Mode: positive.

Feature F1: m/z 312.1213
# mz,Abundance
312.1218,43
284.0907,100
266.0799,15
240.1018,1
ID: Fragment formulas: 284.0907 C16H14NO4+, 266.0799 C16H12NO3+. Likely formula C18H17NO4 ([M+H]+, ion C18H18NO4+). (p = 0.98). It comes off at 531 s.
Possible structures for C18H17NO4 [M+H]+ (probability): CCOC(=O)c1cc2c(n(-c3ccccc3)c1=O)CCCC2=O: 0.07 | CCOC(=O)c1cc2c(=O)c3c(C)cc(C)cc3oc2nc1C: 0.06 | other: 0.87

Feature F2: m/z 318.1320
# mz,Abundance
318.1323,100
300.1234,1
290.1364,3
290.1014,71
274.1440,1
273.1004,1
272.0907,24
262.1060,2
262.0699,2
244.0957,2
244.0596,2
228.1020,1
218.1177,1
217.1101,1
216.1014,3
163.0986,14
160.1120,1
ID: Fragments: 290.1014 C15H16NO5+, 272.0907 C15H14NO4+. Ion formula probably C17H20NO5+. (p = 0.90). It comes off at 533 s.

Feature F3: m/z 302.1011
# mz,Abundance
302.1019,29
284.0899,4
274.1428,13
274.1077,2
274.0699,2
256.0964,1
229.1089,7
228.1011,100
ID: Fragments: 284.0899 C16H14NO4+, 228.1011 C14H14NO2+. Ion formula probably C16H16NO5+. (p = 0.73). It comes off at 534 s.
Possible structures for C16H15NO5 [M+H]+ (probability): CC1Cc2c(cc3c(c2-c2cc(C(=O)O)on2)OC(C)C3)O1: 0.07 | O=C(O)c1cc(-c2c3c(cc4c2OCCC4)OCCC3)no1: 0.04 | Cn1c2c(c3ccccc31)C(=O)C(CO)(C(=O)C(=O)O)CC2: 0.03 | other: 0.86

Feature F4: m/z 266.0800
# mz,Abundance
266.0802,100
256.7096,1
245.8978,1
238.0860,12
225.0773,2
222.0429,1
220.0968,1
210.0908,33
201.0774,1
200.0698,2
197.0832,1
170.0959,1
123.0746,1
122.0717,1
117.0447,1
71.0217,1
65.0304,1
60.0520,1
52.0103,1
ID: Ion formula probably C16H12NO3+. (p = 0.73). It comes off at 534 s.

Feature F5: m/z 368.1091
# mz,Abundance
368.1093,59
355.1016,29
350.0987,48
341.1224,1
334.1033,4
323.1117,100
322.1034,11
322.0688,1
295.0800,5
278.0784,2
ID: The ion is C18H19NNaO6+. Another ion of the same compound would help confirm this. (p = 0.97). It comes off at 535 s.

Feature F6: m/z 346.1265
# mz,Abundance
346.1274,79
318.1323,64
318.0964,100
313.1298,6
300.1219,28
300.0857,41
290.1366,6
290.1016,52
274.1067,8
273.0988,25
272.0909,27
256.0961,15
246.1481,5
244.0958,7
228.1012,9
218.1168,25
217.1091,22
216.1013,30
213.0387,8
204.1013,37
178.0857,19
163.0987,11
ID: Main product ions: 318.1323 C17H20NO5+, 318.0964 C16H16NO6+. Ion formula probably C18H20NO6+. (p = 0.69). It comes off at 538 s.

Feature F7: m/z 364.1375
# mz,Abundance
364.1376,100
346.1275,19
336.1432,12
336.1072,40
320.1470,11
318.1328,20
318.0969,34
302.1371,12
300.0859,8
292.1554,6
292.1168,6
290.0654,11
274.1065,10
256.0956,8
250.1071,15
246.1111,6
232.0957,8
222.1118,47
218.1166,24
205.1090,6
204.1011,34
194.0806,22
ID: Main product ions: 336.1072 C16H18NO7+, 222.1118 C12H16NO3+. The ion is C18H22NO7+. (p = 0.97). It comes off at 546 s.

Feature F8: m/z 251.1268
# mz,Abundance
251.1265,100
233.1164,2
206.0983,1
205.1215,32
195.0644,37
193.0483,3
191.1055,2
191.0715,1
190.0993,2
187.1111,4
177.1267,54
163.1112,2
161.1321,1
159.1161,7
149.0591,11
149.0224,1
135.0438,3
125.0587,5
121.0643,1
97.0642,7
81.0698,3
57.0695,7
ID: Likely formula C14H18O4 ([M+H]+, ion C14H19O4+). (p = 0.88). It comes off at 554 s.
Possible structures for C14H18O4 [M+H]+ (probability): CC1=C(C)C2(C)OC1(C)C1(C)C(=O)OC(=O)C21C: 0.08 | 3,6-ditert-butylfuro[3,2-b]furan-2,5-dione, CC(C)(C)C1=C2OC(=O)C(C(C)(C)C)=C2OC1=O: 0.05 | C=CC1(C)COC(=O)C12OC(C(C)CC)=CC2=O: 0.03 | other: 0.84

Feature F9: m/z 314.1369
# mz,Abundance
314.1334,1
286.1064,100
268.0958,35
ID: Fragments: 286.1064 C16H16NO4+, 268.0958 C16H14NO3+. [M+H]+ of C18H19NO4: Coumarin 314, CCOC(=O)c1cc2cc3c4c(c2oc1=O)CCCN4CCC3. Likely class: Coumarins and derivatives. (p = 0.94). It comes off at 610 s.
Possible structures for C18H19NO4 [M+H]+ (probability): Coumarin 314, CCOC(=O)c1cc2cc3c4c(c2oc1=O)CCCN4CCC3: 0.94 | other: 0.06

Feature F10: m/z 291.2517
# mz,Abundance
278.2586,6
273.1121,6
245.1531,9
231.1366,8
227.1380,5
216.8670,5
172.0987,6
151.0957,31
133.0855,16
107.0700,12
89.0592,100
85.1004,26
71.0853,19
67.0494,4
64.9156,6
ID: Main product ions: 151.0957 C6H15O4+, 107.0700 C4H11O3+, 85.1004 C6H13+, 71.0853 C5H11+. Likely formula C16H34O4 ([M+H]+, ion C16H35O4+). (p = 0.96). It comes off at 611 s.
Possible structures for C16H34O4 [M+H]+ (probability): 2-[2-(2-decoxyethoxy)ethoxy]ethanol, CCCCCCCCCCOCCOCCOCCO: 0.30 | 2-[2-[2-(8-methylnonoxy)ethoxy]ethoxy]ethanol, CC(C)CCCCCCCOCCOCCOCCO: 0.16 | 2-[2-[2-(7-methylnonoxy)ethoxy]ethoxy]ethanol, CCC(C)CCCCCCOCCOCCOCCO: 0.06 | 2-[2-[2-(3-methylnonoxy)ethoxy]ethoxy]ethanol, CCCCCCC(C)CCOCCOCCOCCO: 0.06 | other: 0.42

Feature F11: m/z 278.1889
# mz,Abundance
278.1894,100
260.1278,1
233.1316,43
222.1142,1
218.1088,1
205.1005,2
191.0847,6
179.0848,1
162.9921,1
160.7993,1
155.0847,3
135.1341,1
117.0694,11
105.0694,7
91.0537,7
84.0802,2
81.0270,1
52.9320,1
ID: Neutral losses: C2H7N (dimethylamine or ethylamine) to 233.1316. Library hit: Amitriptyline; C20H23N; [M+H]+; c1ccc2c(c1)CCc1ccccc1C2=CCCN(C)C. Class: Benzenoids / Dibenzocycloheptenes. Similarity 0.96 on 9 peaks. It comes off at 656 s.

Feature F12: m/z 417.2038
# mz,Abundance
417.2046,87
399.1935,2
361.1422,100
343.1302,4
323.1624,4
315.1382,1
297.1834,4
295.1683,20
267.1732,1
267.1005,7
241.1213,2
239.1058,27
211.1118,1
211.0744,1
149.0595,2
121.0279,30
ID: Fragments: 361.1422 C23H21O4+, 239.1058 C16H15O2+, 121.0279 C7H5O2+. The ion is C27H29O4+. (p = 0.95). It comes off at 669 s.

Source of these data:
Acquired on: LTQ Orbitrap Elite
Run type: pooled QC
Project: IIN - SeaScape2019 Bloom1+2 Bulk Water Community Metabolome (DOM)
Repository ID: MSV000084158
